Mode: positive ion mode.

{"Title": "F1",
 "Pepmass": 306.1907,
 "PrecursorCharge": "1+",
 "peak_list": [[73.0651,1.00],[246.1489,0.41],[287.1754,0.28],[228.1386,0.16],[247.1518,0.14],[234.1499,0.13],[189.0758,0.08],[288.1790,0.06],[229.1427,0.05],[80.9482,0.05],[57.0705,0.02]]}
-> No annotation. Elutes at 2.9 min.

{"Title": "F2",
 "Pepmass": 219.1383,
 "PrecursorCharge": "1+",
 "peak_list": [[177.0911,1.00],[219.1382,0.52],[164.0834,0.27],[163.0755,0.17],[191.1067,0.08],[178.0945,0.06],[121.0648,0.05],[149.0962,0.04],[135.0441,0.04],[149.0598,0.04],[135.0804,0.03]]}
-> Fragments: 191.1067 C12H15O2+, 177.0911 C11H13O2+, 163.0755 C10H11O2+, 121.0648 C8H9O+. Composition C14H19O2+; not identified further. Elutes at 2.9 min.
Ranked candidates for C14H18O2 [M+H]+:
  6% 2,2,7,7-tetramethyl-3,6-dihydrofuro[3,2-g][1]benzofuran, CC1(C)Cc2ccc3c(c2O1)OC(C)(C)C3
  5% 3,8-dimethyl-2,3,4,7,8,9-hexahydropyrano[2,3-g]chromene, CC1COc2cc3c(cc2C1)OCC(C)C3
  4% 2,2-dimethyl-7-(2-methylprop-2-enoxy)-3H-1-benzofuran, C=C(C)COc1cccc2c1OC(C)(C)C2
  85% other

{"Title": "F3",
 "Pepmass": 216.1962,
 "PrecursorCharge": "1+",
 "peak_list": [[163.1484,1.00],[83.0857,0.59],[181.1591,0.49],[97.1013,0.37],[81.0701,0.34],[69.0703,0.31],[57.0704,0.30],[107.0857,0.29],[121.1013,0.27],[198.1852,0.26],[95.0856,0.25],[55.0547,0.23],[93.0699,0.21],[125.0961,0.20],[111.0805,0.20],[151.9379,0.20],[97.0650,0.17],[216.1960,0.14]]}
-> Composition C12H26NO2+; not identified further. Class: Fatty Acyls. Elutes at 2.9 min.

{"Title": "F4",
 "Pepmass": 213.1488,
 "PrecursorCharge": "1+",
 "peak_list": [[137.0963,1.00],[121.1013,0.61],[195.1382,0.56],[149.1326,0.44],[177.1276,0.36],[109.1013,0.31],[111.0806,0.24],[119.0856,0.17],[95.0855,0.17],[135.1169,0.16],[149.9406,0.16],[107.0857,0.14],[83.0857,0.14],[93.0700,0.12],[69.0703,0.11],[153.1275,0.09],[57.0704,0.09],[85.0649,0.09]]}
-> Main product ions: 195.1382 C12H19O2+, 177.1276 C12H17O+, 149.1326 C11H17+, 137.0963 C9H13O+, 121.1013 C9H13+, 109.1013 C8H13+. C12H21O3+; most likely C12H20O3 as [M+H]+. No structure assigned. Elutes at 2.8 min.

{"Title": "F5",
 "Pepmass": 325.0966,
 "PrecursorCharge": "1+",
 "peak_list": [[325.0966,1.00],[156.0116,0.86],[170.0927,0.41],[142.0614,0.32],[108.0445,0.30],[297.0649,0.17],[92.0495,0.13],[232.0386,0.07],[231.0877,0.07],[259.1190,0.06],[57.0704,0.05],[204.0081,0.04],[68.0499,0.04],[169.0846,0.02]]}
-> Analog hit: sulfacytine | CCn1ccc(NS(=O)(=O)c2ccc(N)cc2)nc1=O | [M+H]+ | delta +30.0106 | +CH2O. So [M+H]+ of C13H16N4O4S. The scaffold is a hypothesis. Elutes at 2.9 min.

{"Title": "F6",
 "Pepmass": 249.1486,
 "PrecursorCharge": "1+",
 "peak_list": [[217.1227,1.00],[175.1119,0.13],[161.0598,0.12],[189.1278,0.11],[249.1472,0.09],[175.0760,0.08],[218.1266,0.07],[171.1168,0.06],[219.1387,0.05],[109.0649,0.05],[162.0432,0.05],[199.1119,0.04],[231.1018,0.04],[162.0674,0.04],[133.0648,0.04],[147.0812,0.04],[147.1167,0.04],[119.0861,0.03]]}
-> C15H21O3+; most likely C15H20O3 as [M+H]+. No structure assigned. Elutes at 2.9 min.

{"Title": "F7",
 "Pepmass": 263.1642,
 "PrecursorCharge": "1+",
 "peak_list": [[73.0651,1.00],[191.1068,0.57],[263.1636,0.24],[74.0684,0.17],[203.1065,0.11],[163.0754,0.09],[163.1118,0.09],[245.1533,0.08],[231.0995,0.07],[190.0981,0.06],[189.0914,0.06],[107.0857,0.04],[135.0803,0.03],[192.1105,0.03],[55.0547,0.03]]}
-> Fragment formulas: 203.1065 C13H15O2+, 191.1068 C12H15O2+, 73.0651 C4H9O+. Composition C16H23O3+; not identified further. Elutes at 2.9 min.

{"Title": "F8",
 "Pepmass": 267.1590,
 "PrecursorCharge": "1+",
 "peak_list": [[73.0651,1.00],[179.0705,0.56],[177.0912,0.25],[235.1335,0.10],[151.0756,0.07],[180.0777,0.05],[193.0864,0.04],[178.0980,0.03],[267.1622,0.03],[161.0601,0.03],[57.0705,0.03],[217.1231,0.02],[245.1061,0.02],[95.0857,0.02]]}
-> Composition C15H23O4+; not identified further. Elutes at 2.9 min.

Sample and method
Source given for the study: environmental samples
Acquired on: Q Exactive
Preparation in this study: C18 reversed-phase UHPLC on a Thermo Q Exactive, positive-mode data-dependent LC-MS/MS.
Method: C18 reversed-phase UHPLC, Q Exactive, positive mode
Title: EMP 500 Metabolomics
